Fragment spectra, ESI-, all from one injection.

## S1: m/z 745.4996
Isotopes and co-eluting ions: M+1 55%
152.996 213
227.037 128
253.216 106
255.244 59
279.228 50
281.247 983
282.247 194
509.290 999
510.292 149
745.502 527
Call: Fragments are those of a phosphatidylglycerol (or its isomer BMP). Mass fits PG 16:1_18:1, C40H75O10P, as [M-H]-. Elutes at 235 s. Collision energy 20.
Assigned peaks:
m/z 152.996 C3H6O5P-
m/z 253.216 C16H29O2-
m/z 281.247 C18H33O2-
m/z 509.290 C24H46O9P-
m/z 745.502 C40H74O10P- precursor

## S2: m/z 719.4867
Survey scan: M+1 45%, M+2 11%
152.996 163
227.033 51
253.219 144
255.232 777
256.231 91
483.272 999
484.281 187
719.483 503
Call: Ion C38H72O10P-, likely [M-H]- of C38H73O10P; structure open. Likely class: Glycerophospholipids. Elutes at 234 s. Collision energy 20.
Assigned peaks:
m/z 152.996 C3H6O5P-
m/z 255.232 C16H31O2-
m/z 483.272 C22H44O9P-
m/z 719.483 C38H72O10P- precursor

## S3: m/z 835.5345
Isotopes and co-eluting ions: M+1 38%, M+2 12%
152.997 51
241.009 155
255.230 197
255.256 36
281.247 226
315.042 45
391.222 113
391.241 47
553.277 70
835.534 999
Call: Ion C43H80O13P-, likely [M-H]- of C43H81O13P; structure open. Likely class: Glycerophospholipids. Elutes at 237 s. Collision energy 20.
Assigned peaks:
m/z 281.247 C18H33O2-
m/z 315.042 C16H12O5P-
m/z 391.222 C19H36O6P-
m/z 553.277 C25H46O11P-
m/z 835.534 C43H80O13P- precursor

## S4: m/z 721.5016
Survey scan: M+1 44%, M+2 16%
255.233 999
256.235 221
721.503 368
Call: phosphatidylglycerol (or its isomer BMP); PG 16:0_16:0; C38H75O10P; [M-H]-. Elutes at 240 s. Collision energy 20.
Assigned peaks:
m/z 255.233 C16H31O2-
m/z 721.503 C38H74O10P- precursor

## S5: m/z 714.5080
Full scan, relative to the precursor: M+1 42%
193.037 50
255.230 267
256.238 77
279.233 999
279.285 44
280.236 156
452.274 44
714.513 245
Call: Level 3: PE 16:0_18:2 | C39H74NO8P | [M-H]-. Elutes at 255 s. Collision energy 20.
Assigned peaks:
m/z 279.233 C18H31O2-
m/z 714.513 C39H73NO8P- precursor

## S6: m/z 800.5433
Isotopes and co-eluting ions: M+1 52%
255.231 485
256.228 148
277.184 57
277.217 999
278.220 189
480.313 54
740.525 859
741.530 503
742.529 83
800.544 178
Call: Head-group and chain ions give phosphatidylcholine: PC 16:0_18:3, C42H78NO8P, [M+HCOO]-. Double-bond positions are not determined. Elutes at 238 s. Collision energy 20.
Assigned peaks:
m/z 256.228 C15H30NO2-
m/z 277.217 C18H29O2-
m/z 740.525 C41H75NO8P- (loss of C2H4O2)
m/z 741.530 C41H76NO8P-•
m/z 800.544 C43H79NO10P- precursor

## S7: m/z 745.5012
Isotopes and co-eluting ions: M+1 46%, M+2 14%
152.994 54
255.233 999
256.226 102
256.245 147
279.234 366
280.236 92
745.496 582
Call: Lipid: PG 16:0_18:2 (C40H75O10P, [M-H]-). Elutes at 232 s. Collision energy 20.
Assigned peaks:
m/z 255.233 C16H31O2-
m/z 279.234 C18H31O2-
m/z 745.496 C40H74O10P- precursor

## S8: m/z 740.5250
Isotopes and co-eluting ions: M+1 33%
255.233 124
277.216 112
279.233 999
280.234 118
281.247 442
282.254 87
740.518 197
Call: phosphatidylethanolamine; PE 18:1_18:2; C41H76NO8P; [M-H]-. Elutes at 259 s. Collision energy 20.
Assigned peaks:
m/z 255.233 C16H31O2-
m/z 277.216 C18H29O2-
m/z 279.233 C18H31O2-
m/z 281.247 C18H33O2-
m/z 740.518 C41H75NO8P- precursor

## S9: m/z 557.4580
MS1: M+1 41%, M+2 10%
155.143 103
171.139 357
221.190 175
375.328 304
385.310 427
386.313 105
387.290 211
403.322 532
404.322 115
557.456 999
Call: Composition C36H61O4-; not identified further. Elutes at 265 s. Collision energy 20.
Assigned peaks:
m/z 171.139 C10H19O2-
m/z 221.190 C15H25O-
m/z 375.328 C25H43O2-
m/z 385.310 C26H41O2-
m/z 387.290 C25H39O3-
m/z 403.322 C26H43O3-
m/z 557.456 C36H61O4- precursor

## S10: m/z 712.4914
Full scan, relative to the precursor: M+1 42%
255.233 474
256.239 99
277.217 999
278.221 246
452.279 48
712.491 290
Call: [M-H]- of PE 16:0_18:3, C39H72NO8P (rule-based lipid annotation). Double-bond positions are not determined. Elutes at 239 s. Collision energy 20.
Assigned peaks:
m/z 255.233 C16H31O2-
m/z 277.217 C18H29O2-
m/z 452.279 C21H43NO7P-
m/z 712.491 C39H71NO8P- precursor

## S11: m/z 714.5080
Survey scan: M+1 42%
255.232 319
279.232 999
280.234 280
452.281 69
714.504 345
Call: phosphatidylethanolamine; PE 16:0_18:2; C39H74NO8P; [M-H]-. Elutes at 256 s. Collision energy 20.
Assigned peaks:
m/z 255.232 C16H31O2-
m/z 279.232 C18H31O2-
m/z 714.504 C39H73NO8P- precursor

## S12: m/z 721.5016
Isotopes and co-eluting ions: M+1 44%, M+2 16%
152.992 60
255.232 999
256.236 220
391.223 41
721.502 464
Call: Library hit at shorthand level: PG 16:0_16:0 | C38H75O10P | [M-H]-. Elutes at 239 s. Collision energy 20.
Assigned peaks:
m/z 255.232 C16H31O2-
m/z 391.223 C19H36O6P-
m/z 721.502 C38H74O10P- precursor

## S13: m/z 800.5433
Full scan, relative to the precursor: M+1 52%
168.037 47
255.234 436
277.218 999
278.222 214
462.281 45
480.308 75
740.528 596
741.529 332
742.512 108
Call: Head-group and chain ions give phosphatidylcholine: PC 16:0_18:3, C42H78NO8P, [M+HCOO]-. Elutes at 239 s. Collision energy 20.
Assigned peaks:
m/z 255.234 C16H31O2-
m/z 277.218 C18H29O2-
m/z 462.281 C19H45NO9P-
m/z 480.308 C23H47NO7P-
m/z 741.529 C41H76NO8P-•
m/z 742.512 C41H75O9P-•

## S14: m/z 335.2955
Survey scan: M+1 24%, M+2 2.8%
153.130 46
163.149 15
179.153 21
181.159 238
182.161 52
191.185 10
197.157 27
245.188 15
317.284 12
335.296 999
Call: Composition C22H39O2-; not identified further. Elutes at 242 s. Collision energy 20.
Assigned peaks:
m/z 163.149 C12H19-
m/z 181.159 C12H21O-
m/z 317.284 C22H37O- (loss of H2O)
m/z 335.296 C22H39O2- precursor

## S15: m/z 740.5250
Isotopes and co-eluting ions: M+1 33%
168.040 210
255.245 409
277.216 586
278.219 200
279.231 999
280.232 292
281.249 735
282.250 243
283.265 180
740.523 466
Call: Level 3: PE 18:1_18:2 | C41H76NO8P | [M-H]-. Elutes at 260 s. Collision energy 20.
Assigned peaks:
m/z 277.216 C18H29O2-
m/z 279.231 C18H31O2-
m/z 281.249 C18H33O2-
m/z 283.265 C18H35O2-
m/z 740.523 C41H75NO8P- precursor

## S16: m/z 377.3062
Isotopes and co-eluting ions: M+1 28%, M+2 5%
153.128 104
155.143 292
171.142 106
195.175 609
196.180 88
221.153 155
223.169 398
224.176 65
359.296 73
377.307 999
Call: Composition C24H41O3-; not identified further. Elutes at 242 s. Collision energy 20.
Assigned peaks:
m/z 153.128 C10H17O-
m/z 155.143 C10H19O-
m/z 195.175 C13H23O-
m/z 221.153 C14H21O2-
m/z 223.169 C14H23O2-
m/z 359.296 C24H39O2- (loss of H2O)
m/z 377.307 C24H41O3- precursor

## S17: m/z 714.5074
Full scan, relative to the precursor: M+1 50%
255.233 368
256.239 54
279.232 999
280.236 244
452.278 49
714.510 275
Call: Ion C39H73NO8P-, likely [M-H]- of C39H74NO8P; structure open. Likely class: Glycerophospholipids. Elutes at 254 s. Collision energy 20.
Assigned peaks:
m/z 255.233 C16H31O2-
m/z 279.232 C18H31O2-
m/z 452.278 C21H43NO7P-
m/z 714.510 C39H73NO8P- precursor

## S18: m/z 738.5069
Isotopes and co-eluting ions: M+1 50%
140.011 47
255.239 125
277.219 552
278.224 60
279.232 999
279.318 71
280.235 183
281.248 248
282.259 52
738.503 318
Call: Level 3: PE 18:2_18:2 | C41H74NO8P | [M-H]-. Elutes at 244 s. Collision energy 20.
Assigned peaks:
m/z 140.011 C2H7NO4P-
m/z 277.219 C18H29O2-
m/z 279.232 C18H31O2-
m/z 281.248 C18H33O2-
m/z 738.503 C41H73NO8P- precursor

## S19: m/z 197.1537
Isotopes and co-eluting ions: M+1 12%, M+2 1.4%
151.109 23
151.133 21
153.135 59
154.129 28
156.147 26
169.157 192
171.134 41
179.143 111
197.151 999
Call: No confident match or formula. Elutes at 263 s. Collision energy 20.

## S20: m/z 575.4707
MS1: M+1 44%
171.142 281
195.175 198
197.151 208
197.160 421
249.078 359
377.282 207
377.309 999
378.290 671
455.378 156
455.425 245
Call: Unknown. Elutes at 250 s. Collision energy 20.

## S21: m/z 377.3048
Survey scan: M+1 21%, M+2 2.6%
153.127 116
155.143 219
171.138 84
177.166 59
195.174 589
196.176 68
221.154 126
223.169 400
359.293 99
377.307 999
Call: Composition C24H41O3-; not identified further. Elutes at 239 s. Collision energy 20.
Assigned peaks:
m/z 171.138 C10H19O2-
m/z 177.166 C13H21-
m/z 195.174 C13H23O-
m/z 221.154 C14H21O2-
m/z 223.169 C14H23O2-
m/z 359.293 C24H39O2- (loss of H2O)
m/z 377.307 C24H41O3- precursor

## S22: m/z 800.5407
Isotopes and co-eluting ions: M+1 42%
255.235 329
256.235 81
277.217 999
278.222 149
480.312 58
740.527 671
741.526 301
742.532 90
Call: PC 16:0_18:3, C42H78NO8P, [M+HCOO]-; phosphatidylcholine by its class-specific fragments. Elutes at 237 s. Collision energy 20.
Assigned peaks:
m/z 277.217 C18H29O2-
m/z 741.526 C41H76NO8P-•

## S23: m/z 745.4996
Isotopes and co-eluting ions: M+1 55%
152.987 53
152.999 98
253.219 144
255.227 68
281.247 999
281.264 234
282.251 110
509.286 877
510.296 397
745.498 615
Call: Tentative composition C40H74O10P-. Elutes at 236 s. Collision energy 20.
Assigned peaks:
m/z 281.247 C18H33O2-
m/z 509.286 C24H46O9P-
m/z 745.498 C40H74O10P- precursor

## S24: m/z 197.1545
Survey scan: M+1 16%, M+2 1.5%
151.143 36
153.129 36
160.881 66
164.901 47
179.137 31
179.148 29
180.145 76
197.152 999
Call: Not annotated. Elutes at 265 s. Collision energy 20.

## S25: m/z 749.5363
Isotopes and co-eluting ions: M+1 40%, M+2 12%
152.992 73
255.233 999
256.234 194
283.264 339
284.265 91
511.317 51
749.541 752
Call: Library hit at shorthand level: PG 16:0_18:0 | C40H79O10P | [M-H]-. Class: phosphatidylglycerol (or its isomer BMP). Elutes at 259 s. Collision energy 20.
Assigned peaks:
m/z 255.233 C16H31O2-
m/z 283.264 C18H35O2-
m/z 749.541 C40H78O10P- precursor

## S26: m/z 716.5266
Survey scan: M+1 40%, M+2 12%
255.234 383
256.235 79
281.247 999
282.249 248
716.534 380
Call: Level 3: PE 16:0_18:1 | C39H76NO8P | [M-H]-. Chain lengths come from the fragments; sn-positions and double-bond positions are open. Elutes at 269 s. Collision energy 20.
Assigned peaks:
m/z 255.234 C16H31O2-
m/z 281.247 C18H33O2-

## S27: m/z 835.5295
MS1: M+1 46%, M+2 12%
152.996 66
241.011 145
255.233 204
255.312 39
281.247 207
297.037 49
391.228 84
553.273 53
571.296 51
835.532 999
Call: Head-group and chain ions give phosphatidylinositol: PI 16:0_18:1, C43H81O13P, [M-H]-. Elutes at 235 s. Collision energy 20.
Assigned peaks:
m/z 152.996 C3H6O5P-
m/z 241.011 C6H10O8P-
m/z 255.233 C16H31O2-
m/z 281.247 C18H33O2-
m/z 297.037 C9H14O9P-
m/z 391.228 C26H31O3-
m/z 835.532 C43H80O13P- precursor

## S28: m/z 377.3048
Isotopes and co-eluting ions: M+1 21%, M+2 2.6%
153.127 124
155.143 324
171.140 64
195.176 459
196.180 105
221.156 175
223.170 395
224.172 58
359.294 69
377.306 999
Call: Composition C24H41O3-; not identified further. Elutes at 240 s. Collision energy 20.
Assigned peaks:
m/z 153.127 C10H17O-
m/z 155.143 C10H19O-
m/z 171.140 C10H19O2-
m/z 195.176 C13H23O-
m/z 223.170 C14H23O2-
m/z 359.294 C24H39O2- (loss of H2O)
m/z 377.306 C24H41O3- precursor

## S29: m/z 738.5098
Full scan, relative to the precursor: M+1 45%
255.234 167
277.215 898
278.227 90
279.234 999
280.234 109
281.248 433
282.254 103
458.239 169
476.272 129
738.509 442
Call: Level 3: PE 36:4 | C41H74NO8P | [M-H]-. Elutes at 245 s. Collision energy 20.
Assigned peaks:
m/z 255.234 C16H31O2-
m/z 279.234 C18H31O2-
m/z 281.248 C18H33O2-
m/z 476.272 C27H41O5P-•
m/z 738.509 C41H73NO8P- precursor

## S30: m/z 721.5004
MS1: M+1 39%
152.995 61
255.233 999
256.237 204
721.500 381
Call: [M-H]- of PG 16:0_16:0, C38H75O10P (rule-based lipid annotation). Elutes at 237 s. Collision energy 20.
Assigned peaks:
m/z 152.995 C3H6O5P-
m/z 255.233 C16H31O2-
m/z 721.500 C38H74O10P- precursor

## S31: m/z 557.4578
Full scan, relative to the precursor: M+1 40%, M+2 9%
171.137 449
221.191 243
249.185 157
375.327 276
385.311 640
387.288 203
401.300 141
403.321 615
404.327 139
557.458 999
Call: Composition C36H61O4-; not identified further. Elutes at 262 s. Collision energy 20.
Assigned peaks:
m/z 221.191 C15H25O-
m/z 249.185 C16H25O2-
m/z 375.327 C25H43O2-
m/z 385.311 C26H41O2-
m/z 387.288 C25H39O3-
m/z 403.321 C26H43O3-
m/z 557.458 C36H61O4- precursor

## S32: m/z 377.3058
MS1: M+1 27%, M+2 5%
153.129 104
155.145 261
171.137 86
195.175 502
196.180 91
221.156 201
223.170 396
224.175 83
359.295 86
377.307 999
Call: Composition C24H41O3-; not identified further. Elutes at 244 s. Collision energy 20.
Assigned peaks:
m/z 155.145 C10H19O-
m/z 195.175 C13H23O-
m/z 223.170 C14H23O2-
m/z 359.295 C24H39O2- (loss of H2O)
m/z 377.307 C24H41O3- precursor

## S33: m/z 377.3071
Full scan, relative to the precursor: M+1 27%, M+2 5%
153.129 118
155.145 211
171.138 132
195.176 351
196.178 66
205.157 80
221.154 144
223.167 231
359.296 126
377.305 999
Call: Composition C24H41O3-; not identified further. Elutes at 261 s. Collision energy 20.
Assigned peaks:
m/z 153.129 C10H17O-
m/z 155.145 C10H19O-
m/z 171.138 C10H19O2-
m/z 195.176 C13H23O-
m/z 221.154 C14H21O2-
m/z 359.296 C24H39O2- (loss of H2O)
m/z 377.305 C24H41O3- precursor

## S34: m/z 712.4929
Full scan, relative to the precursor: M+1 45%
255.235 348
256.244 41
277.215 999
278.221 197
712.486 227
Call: phosphatidylethanolamine; PE 16:0_18:3; C39H72NO8P; [M-H]-. Double-bond positions are not determined. Elutes at 241 s. Collision energy 20.
Assigned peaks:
m/z 277.215 C18H29O2-
m/z 712.486 C39H71NO8P- precursor

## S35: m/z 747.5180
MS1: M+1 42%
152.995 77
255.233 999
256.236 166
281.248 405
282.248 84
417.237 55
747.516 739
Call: Head-group and chain ions give phosphatidylglycerol (or its isomer BMP): PG 16:0_18:1, C40H77O10P, [M-H]-. Double-bond positions are not determined. Elutes at 243 s. Collision energy 20.
Assigned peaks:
m/z 152.995 C3H6O5P-
m/z 255.233 C16H31O2-
m/z 281.248 C18H33O2-
m/z 747.516 C40H76O10P- precursor

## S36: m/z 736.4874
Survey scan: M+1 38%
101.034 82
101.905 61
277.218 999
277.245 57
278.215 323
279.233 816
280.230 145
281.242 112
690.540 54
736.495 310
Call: [M-H]- of PE 36:5, C41H72NO8P. Elutes at 232 s. Collision energy 20.
Assigned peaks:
m/z 277.218 C18H29O2-
m/z 279.233 C18H31O2-
m/z 736.495 C41H71NO8P- precursor

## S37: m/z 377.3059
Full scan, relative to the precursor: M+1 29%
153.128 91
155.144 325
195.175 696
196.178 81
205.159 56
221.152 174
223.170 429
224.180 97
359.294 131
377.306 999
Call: Composition C24H41O3-; not identified further. Elutes at 240 s. Collision energy 20.
Assigned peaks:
m/z 153.128 C10H17O-
m/z 155.144 C10H19O-
m/z 195.175 C13H23O-
m/z 205.159 C14H21O-
m/z 223.170 C14H23O2-
m/z 359.294 C24H39O2- (loss of H2O)
m/z 377.306 C24H41O3- precursor

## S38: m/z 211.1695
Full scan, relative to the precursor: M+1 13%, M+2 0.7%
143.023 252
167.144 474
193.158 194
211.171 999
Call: Composition C13H23O2-; not identified further. Elutes at 263 s. Collision energy 20.
Assigned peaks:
m/z 167.144 C11H19O- (loss of C2H4O)
m/z 193.158 C13H21O- (loss of H2O)
m/z 211.171 C13H23O2- precursor

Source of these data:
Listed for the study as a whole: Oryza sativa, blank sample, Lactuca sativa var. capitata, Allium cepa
Instrument: Waters Xevo G2 Q-Tof
Run details: organism: Houttuynia cordata; tissue: shoot system
Study: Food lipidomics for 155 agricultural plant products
